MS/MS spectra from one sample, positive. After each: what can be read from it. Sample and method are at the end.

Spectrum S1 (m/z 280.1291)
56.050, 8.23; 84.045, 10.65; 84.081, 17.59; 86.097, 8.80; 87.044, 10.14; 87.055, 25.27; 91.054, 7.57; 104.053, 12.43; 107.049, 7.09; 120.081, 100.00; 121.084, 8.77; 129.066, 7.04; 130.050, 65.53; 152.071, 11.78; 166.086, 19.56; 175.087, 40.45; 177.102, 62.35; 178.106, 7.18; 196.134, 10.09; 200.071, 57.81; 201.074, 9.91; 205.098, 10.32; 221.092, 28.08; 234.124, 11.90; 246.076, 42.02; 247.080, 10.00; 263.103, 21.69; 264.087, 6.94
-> [M+H]+ of C13H17N3O4. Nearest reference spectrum asparaginyl-phenylalanine, NC(=O)CC(N)C(=O)NC(Cc1ccccc1)C(=O)O; the fit is partial, so an isomer is as likely. Retention time: 0.9 min.
Peak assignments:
  84.081 C5H10N+
  86.097 C5H12N+
  87.055 C3H7N2O+
  91.054 C7H7+
  107.049 C7H7O+
  120.081 C8H10N+
  166.086 C9H12NO2+
  175.087 C10H11N2O+
  177.102 C10H13N2O+
  200.071 C12H10NO2+ (loss of CH8N2O2)
  221.092 C11H13N2O3+ (loss of C2H5NO)
  234.124 C12H16N3O2+ (loss of CH2O2)
  263.103 C13H15N2O4+ (loss of NH3)

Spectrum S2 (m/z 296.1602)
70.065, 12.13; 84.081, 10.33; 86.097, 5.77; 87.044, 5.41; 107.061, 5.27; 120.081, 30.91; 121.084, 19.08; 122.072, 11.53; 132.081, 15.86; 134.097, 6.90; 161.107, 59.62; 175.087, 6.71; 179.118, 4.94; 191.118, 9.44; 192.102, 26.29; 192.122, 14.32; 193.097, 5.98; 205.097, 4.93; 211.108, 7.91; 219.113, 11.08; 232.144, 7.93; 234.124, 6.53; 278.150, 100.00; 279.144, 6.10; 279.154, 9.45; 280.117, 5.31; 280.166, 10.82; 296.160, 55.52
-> Likely formula C14H21N3O4 ([M+H]+, ion C14H22N3O4+). Estimated probability 0.79. Retention time: 0.9 min.
Peak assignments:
  70.065 C4H8N+
  84.081 C5H10N+
  86.097 C5H12N+
  87.044 C4H7O2+
  107.061 C6H7N2+
  120.081 C8H10N+
  122.072 C6H8N3+
  132.081 C9H10N+
  134.097 C9H12N+
  161.107 C10H13N2+
  175.087 C10H11N2O+
  179.118 C10H15N2O+
  191.118 C11H15N2O+
  192.102 C11H14NO2+
  193.097 C10H13N2O2+
  205.097 C11H13N2O2+ (loss of C3H9NO2)
  211.108 C10H15N2O3+ (loss of C4H7NO)
  219.113 C12H15N2O2+ (loss of C2H7NO2)
  232.144 C13H18N3O+ (loss of CH2O2 + H2O)
  234.124 C12H16N3O2+ (loss of C2H6O2)
  278.150 C14H20N3O3+ (loss of H2O)
  296.160 C14H22N3O4+ precursor

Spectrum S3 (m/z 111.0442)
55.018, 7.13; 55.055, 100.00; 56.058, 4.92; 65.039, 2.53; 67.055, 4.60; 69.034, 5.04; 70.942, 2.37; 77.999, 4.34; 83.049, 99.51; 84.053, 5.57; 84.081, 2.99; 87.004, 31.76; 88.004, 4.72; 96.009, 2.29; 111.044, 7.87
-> Composition C6H7O2+; not identified further. Estimated probability 0.98. Retention time: 0.8 min.
Peak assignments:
  55.018 C3H3O+ (loss of C3H4O)
  55.055 C4H7+ (loss of C2O2)
  67.055 C5H7+ (loss of CO2)
  69.034 C4H5O+ (loss of C2H2O)
  83.049 C5H7O+ (loss of CO)
  111.044 C6H7O2+ precursor

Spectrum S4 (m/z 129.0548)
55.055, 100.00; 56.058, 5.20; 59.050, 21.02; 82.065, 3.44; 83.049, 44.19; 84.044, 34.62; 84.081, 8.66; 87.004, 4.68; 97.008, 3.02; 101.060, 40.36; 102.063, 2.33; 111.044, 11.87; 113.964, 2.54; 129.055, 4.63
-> Composition C6H9O3+; not identified further. Estimated probability 1.00. Retention time: 0.9 min.
Peak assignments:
  55.055 C4H7+ (loss of C2H2O3)
  59.050 C3H7O+ (loss of C3H2O2)
  83.049 C5H7O+ (loss of CH2O2)
  101.060 C5H9O2+ (loss of CO)
  111.044 C6H7O2+ (loss of H2O)
  129.055 C6H9O3+ precursor

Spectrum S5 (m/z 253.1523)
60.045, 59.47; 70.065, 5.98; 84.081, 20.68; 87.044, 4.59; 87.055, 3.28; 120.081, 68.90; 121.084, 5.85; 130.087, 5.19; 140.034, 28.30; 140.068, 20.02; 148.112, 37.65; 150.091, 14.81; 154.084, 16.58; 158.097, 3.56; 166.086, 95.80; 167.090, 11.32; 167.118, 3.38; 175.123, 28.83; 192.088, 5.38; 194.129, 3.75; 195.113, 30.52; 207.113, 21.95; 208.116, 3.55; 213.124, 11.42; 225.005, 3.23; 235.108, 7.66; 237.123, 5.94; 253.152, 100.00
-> Likely formula C11H22N2O3 ([M+Na]+, ion C11H22N2NaO3+). Class: Carboxylic acids and derivatives. Estimated probability 0.95. Retention time: 0.8 min.
Structure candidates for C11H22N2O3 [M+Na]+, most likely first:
  ValylIsoleucine, CCC(C)C(NC(=O)C(N)C(C)C)C(=O)O (5%)
  Valylleucine, CC(C)CC(NC(=O)C(N)C(C)C)C(=O)O (4%)
  H-Ile-Val-OH, CCC(C)C(N)C(=O)NC(C(=O)O)C(C)C (3%)
  Leucylvaline, CC(C)CC(N)C(=O)NC(C(=O)O)C(C)C (3%)
  not listed (85%)
Peak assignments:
  60.045 C2H6NO+
  70.065 C4H8N+
  84.081 C5H10N+
  87.044 C4H7O2+
  120.081 C8H10N+
  130.087 C6H12NO2+
  140.068 C5H11NNaO2+
  148.112 C10H14N+
  150.091 C9H12NO+
  154.084 C6H13NNaO2+ (loss of C5H9NO)
  166.086 C9H12NO2+ (loss of C2H10NNaO)
  175.123 C11H15N2+ (loss of H7NaO3)
  253.152 C11H22N2NaO3+ precursor

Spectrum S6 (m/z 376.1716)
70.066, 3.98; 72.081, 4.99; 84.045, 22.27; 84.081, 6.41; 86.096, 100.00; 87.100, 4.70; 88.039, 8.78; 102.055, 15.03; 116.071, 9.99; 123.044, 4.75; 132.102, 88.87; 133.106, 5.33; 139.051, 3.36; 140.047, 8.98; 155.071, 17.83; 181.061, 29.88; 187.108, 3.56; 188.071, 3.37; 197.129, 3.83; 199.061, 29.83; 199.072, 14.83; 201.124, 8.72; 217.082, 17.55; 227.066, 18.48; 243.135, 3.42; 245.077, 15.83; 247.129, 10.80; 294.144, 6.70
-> Likely formula C15H25N3O8 ([M+H]+, ion C15H26N3O8+). Class: Polypeptides. Estimated probability 0.99. Retention time: 1.0 min.
Peak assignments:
  72.081 C4H10N+
  84.045 C4H6NO+
  84.081 C5H10N+
  86.096 C5H12N+
  88.039 C3H6NO2+
  102.055 C4H8NO2+
  116.071 C5H10NO2+
  123.044 C7H7O2+
  132.102 C6H14NO2+
  155.071 C8H11O3+
  181.061 C8H9N2O3+
  199.061 C9H11O5+
  199.072 C8H11N2O4+
  201.124 C9H17N2O3+
  217.082 C8H13N2O5+
  227.066 C9H11N2O5+
  245.077 C9H13N2O6+
  247.129 C10H19N2O5+
  294.144 C14H20N3O4+ (loss of CH6O4)

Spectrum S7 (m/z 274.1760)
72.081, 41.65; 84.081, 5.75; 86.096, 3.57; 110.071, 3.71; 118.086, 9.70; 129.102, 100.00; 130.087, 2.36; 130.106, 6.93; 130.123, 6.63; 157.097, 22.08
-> Likely formula C12H23N3O4 ([M+H]+, ion C12H24N3O4+). Estimated probability 0.99. Retention time: 0.8 min.
Structure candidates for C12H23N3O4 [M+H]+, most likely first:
  Gly-Val-Val, CC(C)C(NC(=O)C(NC(=O)CN)C(C)C)C(=O)O (45%)
  Val-Gly-Val, CC(C)C(N)C(=O)NCC(=O)NC(C(=O)O)C(C)C (5%)
  not listed (50%)
Peak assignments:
  72.081 C4H10N+
  84.081 C5H10N+
  118.086 C5H12NO2+
  129.102 C6H13N2O+
  130.123 C7H16NO+
  157.097 C7H13N2O2+

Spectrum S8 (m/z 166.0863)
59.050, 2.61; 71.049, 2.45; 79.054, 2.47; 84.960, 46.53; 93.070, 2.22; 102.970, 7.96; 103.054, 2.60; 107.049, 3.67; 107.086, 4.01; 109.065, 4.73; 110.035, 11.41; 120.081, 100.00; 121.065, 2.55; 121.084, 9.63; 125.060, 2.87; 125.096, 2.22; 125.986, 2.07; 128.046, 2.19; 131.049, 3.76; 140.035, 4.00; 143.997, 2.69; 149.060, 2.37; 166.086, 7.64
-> Composition C9H12NO2+; not identified further. Possibly formed in the source. Estimated probability 1.00. Retention time: 0.9 min.
Peak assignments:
  107.086 C8H11+ (loss of CHNO2)
  109.065 C7H9O+ (loss of C2H3NO)
  120.081 C8H10N+ (loss of CH2O2)
  166.086 C9H12NO2+ precursor

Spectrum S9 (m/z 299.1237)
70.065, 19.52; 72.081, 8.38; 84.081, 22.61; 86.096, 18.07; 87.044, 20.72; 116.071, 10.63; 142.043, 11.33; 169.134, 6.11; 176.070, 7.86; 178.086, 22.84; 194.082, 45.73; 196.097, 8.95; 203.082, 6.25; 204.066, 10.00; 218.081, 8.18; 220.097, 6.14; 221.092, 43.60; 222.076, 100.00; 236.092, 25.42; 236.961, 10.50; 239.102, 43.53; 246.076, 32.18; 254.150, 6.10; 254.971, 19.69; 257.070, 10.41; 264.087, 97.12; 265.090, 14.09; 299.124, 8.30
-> Best ion formula, uncertain: C13H19N2O6+. Estimated probability 0.74. Retention time: 0.9 min.
Structure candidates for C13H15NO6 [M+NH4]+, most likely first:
  O=C(O)CCc1cc(O)c2n(c1=O)C(C(=O)O)CCC2 (16%)
  not listed (84%)
Peak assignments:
  70.065 C4H8N+
  72.081 C4H10N+
  84.081 C5H10N+
  86.096 C5H12N+
  87.044 C4H7O2+
  116.071 C5H10NO2+
  169.134 C9H17N2O+
  176.070 C10H10NO2+
  178.086 C10H12NO2+
  194.082 C10H12NO3+
  196.097 C10H14NO3+
  203.082 C11H11N2O2+ (loss of C2H8O4)
  204.066 C11H10NO3+ (loss of C2H9NO3)
  218.081 C12H12NO3+ (loss of CH7NO3)
  220.097 C12H14NO3+ (loss of CH5NO3)
  221.092 C11H13N2O3+ (loss of C2H6O3)
  222.076 C11H12NO4+ (loss of C2H7NO2)
  236.092 C12H14NO4+ (loss of CH5NO2)
  239.102 C11H15N2O4+ (loss of C2H4O2)
  246.076 C13H12NO4+ (loss of 2 H2O + NH3)
  264.087 C13H14NO5+ (loss of H2O + NH3)
  299.124 C13H19N2O6+ precursor

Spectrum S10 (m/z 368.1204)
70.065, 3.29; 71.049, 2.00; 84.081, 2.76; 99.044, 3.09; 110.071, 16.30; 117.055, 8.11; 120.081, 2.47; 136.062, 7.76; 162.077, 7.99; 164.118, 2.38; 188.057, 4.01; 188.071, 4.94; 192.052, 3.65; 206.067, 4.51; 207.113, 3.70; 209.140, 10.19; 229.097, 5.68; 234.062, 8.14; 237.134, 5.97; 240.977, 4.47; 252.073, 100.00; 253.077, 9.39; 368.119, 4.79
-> Likely formula C14H17N5O7 ([M+H]+, ion C14H18N5O7+). Class: Purine nucleosides. Estimated probability 0.96. Retention time: 0.9 min.
Structure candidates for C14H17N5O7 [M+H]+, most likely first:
  O=C(O)CC(Nc1ncnc2c1ncn2C1CC(O)C(CO)O1)C(=O)O (in silico) (21%)
  not listed (79%)
Peak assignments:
  110.071 C5H8N3+
  117.055 C5H9O3+
  136.062 C5H6N5+
  162.077 C7H8N5+
  188.057 C8H6N5O+
  188.071 C11H10NO2+
  206.067 C8H8N5O2+
  229.097 C13H13N2O2+
  237.134 C11H17N4O2+
  252.073 C9H10N5O4+
  368.119 C14H18N5O7+ precursor

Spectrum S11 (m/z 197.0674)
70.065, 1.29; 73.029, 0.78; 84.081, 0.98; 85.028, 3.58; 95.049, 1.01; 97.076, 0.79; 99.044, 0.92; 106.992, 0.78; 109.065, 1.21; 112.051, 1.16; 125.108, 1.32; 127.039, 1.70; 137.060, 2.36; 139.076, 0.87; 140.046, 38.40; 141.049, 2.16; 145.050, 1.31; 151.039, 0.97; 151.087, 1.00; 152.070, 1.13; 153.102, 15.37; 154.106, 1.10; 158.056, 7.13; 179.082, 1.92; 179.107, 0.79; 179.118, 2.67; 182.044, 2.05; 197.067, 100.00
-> Likely formula C7H8N4O3 ([M+H]+, ion C7H9N4O3+). Class: Imidazopyrimidines. Estimated probability 0.92. Retention time: 0.9 min.
Structure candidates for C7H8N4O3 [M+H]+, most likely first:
  1,7-dimethyluric acid, Cn1c(=O)[nH]c2[nH]c(=O)n(C)c2c1=O (36%)
  1,3-dimethyluric acid, Cn1c(=O)c2[nH]c(=O)[nH]c2n(C)c1=O (5%)
  1,9-dimethyluric acid, Cn1c(=O)[nH]c2c([nH]c(=O)n2C)c1=O (4%)
  not listed (55%)
Peak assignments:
  85.028 C4H5O2+
  140.046 C5H6N3O2+ (loss of C2H3NO)
  158.056 C5H8N3O3+ (loss of C2HN)
  197.067 C7H9N4O3+ precursor

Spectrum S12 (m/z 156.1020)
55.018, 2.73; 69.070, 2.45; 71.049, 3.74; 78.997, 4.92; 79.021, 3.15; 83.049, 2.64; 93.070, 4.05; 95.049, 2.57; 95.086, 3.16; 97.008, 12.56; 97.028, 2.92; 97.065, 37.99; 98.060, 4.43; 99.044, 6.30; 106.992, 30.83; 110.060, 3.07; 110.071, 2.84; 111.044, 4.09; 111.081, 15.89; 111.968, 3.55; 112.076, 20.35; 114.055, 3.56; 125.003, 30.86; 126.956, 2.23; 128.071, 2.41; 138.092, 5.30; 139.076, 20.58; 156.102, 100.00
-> Composition C8H14NO2+; not identified further. Estimated probability 0.97. Retention time: 0.9 min.
Peak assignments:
  55.018 C3H3O+
  69.070 C5H9+ (loss of C3H5NO2)
  71.049 C4H7O+ (loss of C4H7NO)
  83.049 C5H7O+ (loss of C3H7NO)
  93.070 C7H9+ (loss of CH5NO2)
  95.049 C6H7O+ (loss of C2H7NO)
  95.086 C7H11+ (loss of CH3NO2)
  97.028 C5H5O2+ (loss of C3H9N)
  97.065 C6H9O+ (loss of C2H5NO)
  98.060 C5H8NO+ (loss of C3H6O)
  99.044 C5H7O2+ (loss of C3H7N)
  110.060 C6H8NO+ (loss of C2H6O)
  111.044 C6H7O2+ (loss of C2H7N)
  111.081 C7H11O+ (loss of CH3NO)
  112.076 C6H10NO+ (loss of C2H4O)
  114.055 C5H8NO2+ (loss of C3H6)
  128.071 C6H10NO2+ (loss of C2H4)
  138.092 C8H12NO+ (loss of H2O)
  139.076 C8H11O2+ (loss of NH3)
  156.102 C8H14NO2+ precursor

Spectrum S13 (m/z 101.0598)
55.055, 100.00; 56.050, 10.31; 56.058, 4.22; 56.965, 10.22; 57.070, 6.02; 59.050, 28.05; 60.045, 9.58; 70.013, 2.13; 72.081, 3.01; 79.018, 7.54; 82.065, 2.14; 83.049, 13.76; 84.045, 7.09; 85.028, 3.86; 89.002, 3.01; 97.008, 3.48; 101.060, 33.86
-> Composition C5H9O2+; not identified further. Possibly formed in the source. Estimated probability 1.00. Retention time: 0.9 min.
Peak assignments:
  55.055 C4H7+ (loss of CH2O2)
  57.070 C4H9+ (loss of CO2)
  59.050 C3H7O+ (loss of C2H2O)
  83.049 C5H7O+ (loss of H2O)
  101.060 C5H9O2+ precursor

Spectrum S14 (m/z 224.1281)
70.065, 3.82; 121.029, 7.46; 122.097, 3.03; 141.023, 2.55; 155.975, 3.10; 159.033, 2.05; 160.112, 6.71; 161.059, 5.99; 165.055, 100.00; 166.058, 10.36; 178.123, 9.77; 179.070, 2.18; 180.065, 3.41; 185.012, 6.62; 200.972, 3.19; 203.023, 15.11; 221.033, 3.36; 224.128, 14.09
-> Composition C12H18NO3+; not identified further. Estimated probability 0.96. Retention time: 0.8 min.
Peak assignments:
  121.029 C7H5O2+
  160.112 C11H14N+ (loss of CH2O2 + H2O)
  161.059 C10H9O2+ (loss of C2H9NO)
  165.055 C9H9O3+ (loss of C3H9N)
  178.123 C11H16NO+ (loss of CH2O2)
  224.128 C12H18NO3+ precursor

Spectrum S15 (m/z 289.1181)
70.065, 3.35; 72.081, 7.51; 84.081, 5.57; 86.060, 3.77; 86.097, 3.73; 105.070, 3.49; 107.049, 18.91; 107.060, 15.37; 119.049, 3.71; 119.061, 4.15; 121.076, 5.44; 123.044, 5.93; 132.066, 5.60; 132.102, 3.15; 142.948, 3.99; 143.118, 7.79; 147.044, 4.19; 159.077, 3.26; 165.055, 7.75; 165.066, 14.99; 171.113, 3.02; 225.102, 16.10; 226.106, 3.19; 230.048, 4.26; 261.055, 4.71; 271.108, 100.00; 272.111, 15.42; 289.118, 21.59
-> Likely formula C15H16N2O4 ([M+H]+, ion C15H17N2O4+). Class: Carboxylic acids and derivatives. Estimated probability 0.94. Retention time: 1.0 min.
Peak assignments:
  72.081 C4H10N+
  84.081 C5H10N+
  107.049 C7H7O+
  107.060 C6H7N2+
  119.061 C7H7N2+
  121.076 C7H9N2+
  123.044 C7H7O2+
  132.066 C5H10NO3+
  147.044 C9H7O2+
  165.055 C9H9O3+
  165.066 C8H9N2O2+
  225.102 C14H13N2O+ (loss of CH2O2 + H2O)
  271.108 C15H15N2O3+ (loss of H2O)
  289.118 C15H17N2O4+ precursor

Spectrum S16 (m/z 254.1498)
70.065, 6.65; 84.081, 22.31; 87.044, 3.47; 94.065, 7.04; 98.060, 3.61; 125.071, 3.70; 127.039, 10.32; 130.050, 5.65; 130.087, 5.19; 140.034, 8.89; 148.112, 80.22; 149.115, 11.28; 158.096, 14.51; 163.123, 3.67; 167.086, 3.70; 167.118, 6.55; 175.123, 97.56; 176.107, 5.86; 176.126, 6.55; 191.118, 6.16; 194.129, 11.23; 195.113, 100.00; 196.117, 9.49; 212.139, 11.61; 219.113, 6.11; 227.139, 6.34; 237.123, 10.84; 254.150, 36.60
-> Best ion formula, uncertain: C12H20N3O3+. Estimated probability 0.72. Retention time: 0.7 min.
Peak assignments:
  70.065 C4H8N+
  84.081 C5H10N+
  94.065 C6H8N+
  127.039 C6H7O3+
  130.050 C5H8NO3+
  130.087 C6H12NO2+
  140.034 C6H6NO3+
  148.112 C10H14N+
  158.096 C11H12N+ (loss of CH8N2O3)
  167.118 C9H15N2O+ (loss of C3H5NO2)
  175.123 C11H15N2+ (loss of CH5NO3)
  176.107 C11H14NO+ (loss of CH6N2O2)
  191.118 C11H15N2O+ (loss of CH5NO2)
  194.129 C10H16N3O+ (loss of C2H4O2)
  195.113 C10H15N2O2+ (loss of C2H5NO)
  212.139 C10H18N3O2+ (loss of C2H2O)
  219.113 C12H15N2O2+ (loss of H2O + NH3)
  227.139 C11H19N2O3+ (loss of HCN)
  237.123 C12H17N2O3+ (loss of NH3)
  254.150 C12H20N3O3+ precursor

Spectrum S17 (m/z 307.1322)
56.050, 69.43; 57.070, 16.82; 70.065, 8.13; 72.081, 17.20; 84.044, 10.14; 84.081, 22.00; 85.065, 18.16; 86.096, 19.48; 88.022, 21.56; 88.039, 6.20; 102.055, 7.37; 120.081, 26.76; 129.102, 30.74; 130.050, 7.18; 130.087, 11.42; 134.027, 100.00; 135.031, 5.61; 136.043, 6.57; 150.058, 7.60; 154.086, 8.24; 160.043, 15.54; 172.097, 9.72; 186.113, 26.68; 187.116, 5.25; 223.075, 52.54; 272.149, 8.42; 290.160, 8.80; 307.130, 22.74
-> C12H22N2O5S, [M+H]+: CCCCC(=O)NC(CCSCC(N)C(=O)O)C(=O)O or an isomer (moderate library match). Retention time: 0.9 min.
Peak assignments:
  56.050 C3H6N+
  57.070 C4H9+
  70.065 C4H8N+
  72.081 C4H10N+
  84.081 C5H10N+
  85.065 C5H9O+
  86.096 C5H12N+
  88.022 C3H6NS+
  88.039 C3H6NO2+
  120.081 C8H10N+
  129.102 C6H13N2O+
  130.087 C6H12NO2+
  134.027 C4H8NO2S+
  136.043 C4H10NO2S+
  150.058 C5H12NO2S+
  154.086 C8H12NO2+
  160.043 C6H10NO2S+
  172.097 C8H14NO3+
  186.113 C9H16NO3+
  223.075 C7H15N2O4S+ (loss of C5H8O)
  307.130 C12H23N2O5S+ precursor

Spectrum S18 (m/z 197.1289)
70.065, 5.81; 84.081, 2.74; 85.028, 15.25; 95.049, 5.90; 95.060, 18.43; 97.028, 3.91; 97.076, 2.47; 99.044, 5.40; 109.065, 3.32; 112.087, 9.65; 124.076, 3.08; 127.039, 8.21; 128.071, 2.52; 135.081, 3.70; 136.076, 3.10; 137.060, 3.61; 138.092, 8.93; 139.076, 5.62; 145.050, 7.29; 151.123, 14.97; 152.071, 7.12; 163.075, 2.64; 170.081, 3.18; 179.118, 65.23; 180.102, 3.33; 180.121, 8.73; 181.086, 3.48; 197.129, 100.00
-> Formula only (level 4): ion C10H17N2O2+; adduct uncertain. Retention time: 0.7 min.
Peak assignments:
  70.065 C4H8N+
  84.081 C5H10N+
  85.028 C4H5O2+
  95.049 C6H7O+
  95.060 C5H7N2+
  97.028 C5H5O2+
  99.044 C5H7O2+ (loss of C5H10N2)
  109.065 C7H9O+ (loss of C3H8N2O)
  124.076 C7H10NO+ (loss of C3H7NO)
  135.081 C9H11O+ (loss of CH6N2O)
  136.076 C8H10NO+ (loss of C2H7NO)
  137.060 C8H9O2+ (loss of C2H8N2)
  138.092 C8H12NO+ (loss of C2H5NO)
  139.076 C8H11O2+ (loss of C2H6N2)
  151.123 C9H15N2+ (loss of CH2O2)
  152.071 C8H10NO2+ (loss of C2H7N)
  179.118 C10H15N2O+ (loss of H2O)
  180.102 C10H14NO2+ (loss of NH3)
  197.129 C10H17N2O2+ precursor

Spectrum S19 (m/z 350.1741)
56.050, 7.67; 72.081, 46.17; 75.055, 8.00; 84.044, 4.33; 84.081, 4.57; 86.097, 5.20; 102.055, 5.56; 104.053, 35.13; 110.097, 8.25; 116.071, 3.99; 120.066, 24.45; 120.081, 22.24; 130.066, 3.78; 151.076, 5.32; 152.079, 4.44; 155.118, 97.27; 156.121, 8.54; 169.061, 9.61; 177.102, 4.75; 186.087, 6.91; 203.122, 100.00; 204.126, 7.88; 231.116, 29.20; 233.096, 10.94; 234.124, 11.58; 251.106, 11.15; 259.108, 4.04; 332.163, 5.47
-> Likely formula C14H27N3O5S ([M+H]+, ion C14H28N3O5S+). Estimated probability 1.00. Retention time: 1.0 min.
Structure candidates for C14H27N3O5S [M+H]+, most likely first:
  Val-Met-Thr, CSCCC(NC(=O)C(N)C(C)C)C(=O)NC(C(=O)O)C(C)O (16%)
  not listed (84%)
Peak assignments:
  56.050 C3H6N+
  72.081 C4H10N+
  75.055 C2H7N2O+
  84.044 C4H6NO+
  84.081 C5H10N+
  86.097 C5H12N+
  102.055 C4H8NO2+
  104.053 C4H10NS+
  110.097 C7H12N+
  120.066 C4H10NO3+
  120.081 C8H10N+
  151.076 C9H11O2+
  155.118 C8H15N2O+
  169.061 C7H9N2O3+
  177.102 C10H13N2O+
  186.087 C7H12N3O3+
  203.122 C9H19N2OS+
  231.116 C10H19N2O2S+
  233.096 C9H17N2O3S+
  234.124 C12H16N3O2+
  251.106 C9H19N2O4S+ (loss of C5H9NO)
  332.163 C14H26N3O4S+ (loss of H2O)

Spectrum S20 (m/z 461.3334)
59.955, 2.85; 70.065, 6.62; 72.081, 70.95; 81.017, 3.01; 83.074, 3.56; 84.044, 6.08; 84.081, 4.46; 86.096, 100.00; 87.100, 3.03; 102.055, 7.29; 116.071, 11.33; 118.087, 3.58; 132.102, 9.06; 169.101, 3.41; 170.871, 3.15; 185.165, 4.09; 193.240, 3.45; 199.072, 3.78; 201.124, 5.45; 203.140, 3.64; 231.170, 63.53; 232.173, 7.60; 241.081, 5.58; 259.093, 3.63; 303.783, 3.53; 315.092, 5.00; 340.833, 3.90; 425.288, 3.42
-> Composition C22H45N4O6+; not identified further. Class: Carboxylic acids and derivatives. Estimated probability 0.98. Retention time: 0.9 min.
Peak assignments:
  70.065 C4H8N+
  72.081 C4H10N+
  84.044 C4H6NO+
  84.081 C5H10N+
  86.096 C5H12N+
  102.055 C4H8NO2+
  116.071 C5H10NO2+
  132.102 C6H14NO2+
  185.165 C10H21N2O+
  201.124 C9H17N2O3+
  231.170 C11H23N2O3+
  241.081 C10H13N2O5+

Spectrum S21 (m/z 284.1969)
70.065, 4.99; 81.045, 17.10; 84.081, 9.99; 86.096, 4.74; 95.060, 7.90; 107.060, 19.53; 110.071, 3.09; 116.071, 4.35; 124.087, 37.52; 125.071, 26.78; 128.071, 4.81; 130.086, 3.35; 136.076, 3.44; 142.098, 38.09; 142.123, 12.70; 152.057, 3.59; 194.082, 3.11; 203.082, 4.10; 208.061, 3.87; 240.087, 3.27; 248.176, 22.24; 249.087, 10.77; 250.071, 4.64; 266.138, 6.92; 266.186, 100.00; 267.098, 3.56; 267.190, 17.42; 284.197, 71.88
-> Likely formula C14H25N3O3 ([M+H]+, ion C14H26N3O3+). Estimated probability 0.89. Retention time: 0.8 min.
Structure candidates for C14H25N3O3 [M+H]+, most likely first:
  CCCCCC(O)CC(=O)NC(CO)Cc1cnc[nH]1 (in silico) (6%)
  O=C(CCCCCCCO)NC(CO)Cc1cnc[nH]1 (in silico) (3%)
  CCC(O)CCCCC(=O)NC(CO)Cc1cnc[nH]1 (in silico) (3%)
  not listed (88%)
Peak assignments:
  70.065 C4H8N+
  81.045 C4H5N2+
  84.081 C5H10N+
  86.096 C5H12N+
  95.060 C5H7N2+
  107.060 C6H7N2+
  116.071 C5H10NO2+
  124.087 C6H10N3+
  125.071 C6H9N2O+
  128.071 C6H10NO2+
  142.098 C6H12N3O+
  142.123 C8H16NO+
  248.176 C14H22N3O+ (loss of 2 H2O)
  266.186 C14H24N3O2+ (loss of H2O)
  284.197 C14H26N3O3+ precursor

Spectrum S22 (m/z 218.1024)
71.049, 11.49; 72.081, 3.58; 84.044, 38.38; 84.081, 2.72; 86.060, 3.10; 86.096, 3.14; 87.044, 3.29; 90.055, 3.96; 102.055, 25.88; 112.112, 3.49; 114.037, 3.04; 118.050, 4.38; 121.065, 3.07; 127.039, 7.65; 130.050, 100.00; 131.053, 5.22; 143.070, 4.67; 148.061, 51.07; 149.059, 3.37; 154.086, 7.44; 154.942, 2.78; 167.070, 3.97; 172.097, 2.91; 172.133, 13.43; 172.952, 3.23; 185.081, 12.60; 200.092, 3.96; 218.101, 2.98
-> Likely formula C9H15NO5 ([M+H]+, ion C9H16NO5+). Class: Carboxylic acids and derivatives. Estimated probability 0.95. Retention time: 0.7 min.
Structure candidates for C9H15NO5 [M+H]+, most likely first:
  2-(butanoylamino)pentanedioic acid, CCCC(=O)NC(CCC(=O)O)C(=O)O (42%)
  not listed (58%)
Peak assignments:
  71.049 C4H7O+
  84.044 C4H6NO+
  102.055 C4H8NO2+
  118.050 C4H8NO3+
  127.039 C6H7O3+ (loss of C3H9NO2)
  130.050 C5H8NO3+ (loss of C4H8O2)
  143.070 C7H11O3+ (loss of C2H5NO2)
  148.061 C5H10NO4+ (loss of C4H6O)
  154.086 C8H12NO2+ (loss of CH2O2 + H2O)
  218.101 C9H16NO5+ precursor
